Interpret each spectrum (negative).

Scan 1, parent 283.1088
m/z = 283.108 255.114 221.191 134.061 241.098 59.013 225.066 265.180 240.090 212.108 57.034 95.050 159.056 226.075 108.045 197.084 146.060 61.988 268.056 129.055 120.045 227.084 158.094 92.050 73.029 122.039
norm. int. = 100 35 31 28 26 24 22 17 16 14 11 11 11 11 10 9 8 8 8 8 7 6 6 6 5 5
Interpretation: Ion formula C16H15N2O3-; adduct and structure open. It comes off at 1.4 min. CE 35.
Peaks:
- 57.034 = C3H5O-
- 59.013 = C2H3O2-
- 73.029 = C3H5O2-
- 92.050 = C6H6N- (C10H9NO3 lost)
- 95.050 = C6H7O- (C10H8N2O2 lost)
- 108.045 = C6H6NO- (C10H9NO2 lost)
- 120.045 = C7H6NO- (C9H9NO2 lost)
- 129.055 = C6H9O3- (C10H6N2 lost)
- 134.061 = C8H8NO- (C8H7NO2 lost)
- 146.060 = C9H8NO- (C7H7NO2 lost)
- 159.056 = C9H7N2O- (C7H8O2 lost)
- 197.084 = C13H11NO-•
- 212.108 = C14H14NO- (C2HNO2 lost)
- 225.066 = C13H9N2O2- (C3H6O lost)
- 226.075 = C13H10N2O2-•
- 240.090 = C14H12N2O2-•
- 241.098 = C14H13N2O2- (C2H2O lost)
- 255.114 = C15H15N2O2- (CO lost)
- 283.108 = C16H15N2O3- precursor

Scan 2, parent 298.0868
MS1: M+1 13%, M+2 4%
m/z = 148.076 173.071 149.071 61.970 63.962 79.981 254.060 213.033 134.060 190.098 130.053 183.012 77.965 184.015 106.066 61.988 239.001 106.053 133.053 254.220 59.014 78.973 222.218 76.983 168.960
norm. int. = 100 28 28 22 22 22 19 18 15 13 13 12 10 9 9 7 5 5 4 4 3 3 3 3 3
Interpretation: Likely formula C12H17N3O4S ([M-H]-, ion C12H16N3O4S-). It comes off at 1.4 min. CE 35.
Peaks:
- 106.066 = C7H8N- (C5H8N2O4S lost)
- 130.053 = C8H6N2-•
- 134.060 = C8H8NO- (C4H8N2O3S lost)
- 148.076 = C9H10NO- (C3H6N2O3S lost)
- 149.071 = C8H9N2O- (C4H7NO3S lost)
- 173.071 = C10H9N2O- (C2H7NO3S lost)
- 183.012 = C8H7O3S- (C4H9N3O lost)
- 190.098 = C10H12N3O- (C2H4O3S lost)
- 213.033 = C8H9N2O3S- (C4H7NO lost)
- 254.060 = C10H12N3O3S- (C2H4O lost)

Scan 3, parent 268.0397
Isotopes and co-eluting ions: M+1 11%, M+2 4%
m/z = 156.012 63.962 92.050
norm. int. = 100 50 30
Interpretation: Likely formula C10H11N3O4S ([M-H]-, ion C10H10N3O4S-). Class: Benzene and substituted derivatives. It comes off at 1.4 min. CE 35.
Peaks:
- 92.050 = C6H6N- (C4H4N2O4S lost)
- 156.012 = C6H6NO2S- (C4H4N2O2 lost)
Candidates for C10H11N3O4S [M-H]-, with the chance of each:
- 5-Hydroxysulfamethoxazole, Nc1ccc(S(=O)(=O)Nc2cc(CO)on2)cc1 (0.12)
- not listed (0.88)

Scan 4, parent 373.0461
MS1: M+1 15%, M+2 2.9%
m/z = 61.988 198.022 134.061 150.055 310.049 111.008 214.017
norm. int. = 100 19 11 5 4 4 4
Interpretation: Formula only (level 4): ion C12H13N4O8S-; adduct uncertain. It comes off at 1.5 min. CE 35.
Peaks:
- 111.008 = C5H3O3-
- 134.061 = C8H8NO-
- 150.055 = C8H8NO2-
- 198.022 = C8H8NO3S- (C4H5N3O5 lost)
- 214.017 = C8H8NO4S- (C4H5N3O4 lost)

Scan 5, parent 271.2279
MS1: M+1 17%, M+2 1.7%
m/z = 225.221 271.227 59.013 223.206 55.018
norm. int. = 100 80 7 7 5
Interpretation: Ion formula C16H31O3-; adduct and structure open. Class: Fatty Acyls. It comes off at 1.4 min. CE 35.
Peaks:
- 55.018 = C3H3O-
- 59.013 = C2H3O2-
- 223.206 = C15H27O- (CH4O2 lost)
- 225.221 = C15H29O- (CH2O2 lost)
- 271.227 = C16H31O3- precursor

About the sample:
Organism or sample type: Homo sapiens
Acquired on: Thermo Orbitrap Fusion Lumos Tribrid
Sample: treatment: CD19 CAR T cell therapy; time: day 28 after CAR T infusion; material: bone marrow serum; clinical group: leukemia, long-term responder to CD19 CAR T therapy; method: HILIC negative; sample source: Bone marrow serum
Study: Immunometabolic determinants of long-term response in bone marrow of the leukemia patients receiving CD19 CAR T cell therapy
